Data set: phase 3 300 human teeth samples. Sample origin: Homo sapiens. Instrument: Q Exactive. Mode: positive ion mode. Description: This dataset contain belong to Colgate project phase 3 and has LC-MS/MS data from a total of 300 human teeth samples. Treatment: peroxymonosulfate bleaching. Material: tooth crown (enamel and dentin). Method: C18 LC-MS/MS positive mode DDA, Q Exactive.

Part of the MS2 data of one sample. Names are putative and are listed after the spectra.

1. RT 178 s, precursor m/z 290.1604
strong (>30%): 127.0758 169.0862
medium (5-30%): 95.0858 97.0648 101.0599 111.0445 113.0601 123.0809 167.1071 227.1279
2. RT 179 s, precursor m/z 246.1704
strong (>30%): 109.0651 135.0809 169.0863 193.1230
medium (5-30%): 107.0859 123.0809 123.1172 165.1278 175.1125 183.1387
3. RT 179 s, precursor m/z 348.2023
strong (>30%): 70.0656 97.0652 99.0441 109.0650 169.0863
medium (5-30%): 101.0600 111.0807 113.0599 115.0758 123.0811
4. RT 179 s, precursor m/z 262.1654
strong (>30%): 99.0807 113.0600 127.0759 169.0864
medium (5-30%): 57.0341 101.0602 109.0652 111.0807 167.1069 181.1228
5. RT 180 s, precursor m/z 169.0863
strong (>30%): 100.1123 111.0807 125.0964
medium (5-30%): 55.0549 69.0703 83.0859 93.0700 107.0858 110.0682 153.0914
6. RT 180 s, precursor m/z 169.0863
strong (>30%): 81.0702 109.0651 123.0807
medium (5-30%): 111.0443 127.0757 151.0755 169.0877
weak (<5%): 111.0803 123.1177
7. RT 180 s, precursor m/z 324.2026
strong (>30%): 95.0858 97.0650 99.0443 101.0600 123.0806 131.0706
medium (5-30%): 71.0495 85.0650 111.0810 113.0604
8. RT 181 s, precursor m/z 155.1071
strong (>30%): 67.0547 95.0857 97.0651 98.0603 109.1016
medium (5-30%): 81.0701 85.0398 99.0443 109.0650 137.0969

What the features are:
1 (290.1604): Likely formula C13H20O6 ([M+NH4]+, ion C13H24NO6+). Estimated probability 0.91.
Fragment ions: 95.0858 C7H11+; 97.0648 C6H9O+; 101.0599 C5H9O2+; 111.0445 C6H7O2+; 113.0601 C6H9O2+; 127.0758 C7H11O2+; 167.1071 C10H15O2+; 169.0862 C9H13O3+; 227.1279 C12H19O4+ loss of CH5NO2
2 (246.1704): Composition C12H24NO4+; not identified further.
Fragment ions: 107.0859 C8H11+; 109.0651 C7H9O+; 123.1172 C9H15+; 135.0809 C9H11O+; 165.1278 C11H17O+ loss of CH7NO3; 169.0863 C9H13O3+ loss of C3H11NO; 175.1125 C12H15O+ loss of H9NO3; 183.1387 C11H19O2+ loss of CH5NO2; 193.1230 C12H17O2+ loss of 2 H2O + NH3
3 (348.2023): Ion formula probably C16H30NO7+. Estimated probability 0.88.
Fragment ions: 97.0652 C6H9O+; 99.0441 C5H7O2+; 101.0600 C5H9O2+; 109.0650 C7H9O+; 111.0807 C7H11O+; 113.0599 C6H9O2+; 115.0758 C6H11O2+; 169.0863 C9H13O3+
4 (262.1654): Likely formula C12H20O5 ([M+NH4]+, ion C12H24NO5+).
Fragment ions: 57.0341 C3H5O+; 99.0807 C6H11O+; 101.0602 C5H9O2+; 109.0652 C7H9O+; 111.0807 C7H11O+; 113.0600 C6H9O2+; 127.0759 C7H11O2+; 167.1069 C10H15O2+ loss of C2H9NO3; 169.0864 C9H13O3+ loss of C3H11NO2; 181.1228 C11H17O2+ loss of CH7NO3
5 (169.0863): Composition C9H13O3+; not identified further. Estimated probability 1.00.
Fragment ions: 55.0549 C4H7+; 69.0703 C5H9+; 83.0859 C6H11+ loss of C3H2O3; 93.0700 C7H9+ loss of C2H4O3; 107.0858 C8H11+ loss of CH2O3; 111.0807 C7H11O+ loss of C2H2O2; 125.0964 C8H13O+ loss of CO2
6 (169.0863): Composition C9H13O3+; not identified further.
Fragment ions: 81.0702 C6H9+ loss of C3H4O3; 109.0651 C7H9O+ loss of C2H4O2; 111.0443 C6H7O2+ loss of C3H6O; 111.0803 C7H11O+ loss of C2H2O2; 127.0757 C7H11O2+ loss of C2H2O; 151.0755 C9H11O2+ loss of H2O; 169.0877 precursor
7 (324.2026): Likely formula C14H26O7 ([M+NH4]+, ion C14H30NO7+).
Fragment ions: 71.0495 C4H7O+; 85.0650 C5H9O+; 95.0858 C7H11+; 97.0650 C6H9O+; 99.0443 C5H7O2+; 101.0600 C5H9O2+; 111.0810 C7H11O+; 113.0604 C6H9O2+; 131.0706 C6H11O3+
8 (155.1071): Likely formula C9H14O2 ([M+H]+, ion C9H15O2+). Estimated probability 0.95.
Fragment ions: 67.0547 C5H7+ loss of C4H8O2; 81.0701 C6H9+ loss of C3H6O2; 95.0857 C7H11+ loss of C2H4O2; 97.0651 C6H9O+ loss of C3H6O; 99.0443 C5H7O2+ loss of C4H8; 109.0650 C7H9O+ loss of C2H6O; 109.1016 C8H13+ loss of CH2O2; 137.0969 C9H13O+ loss of H2O
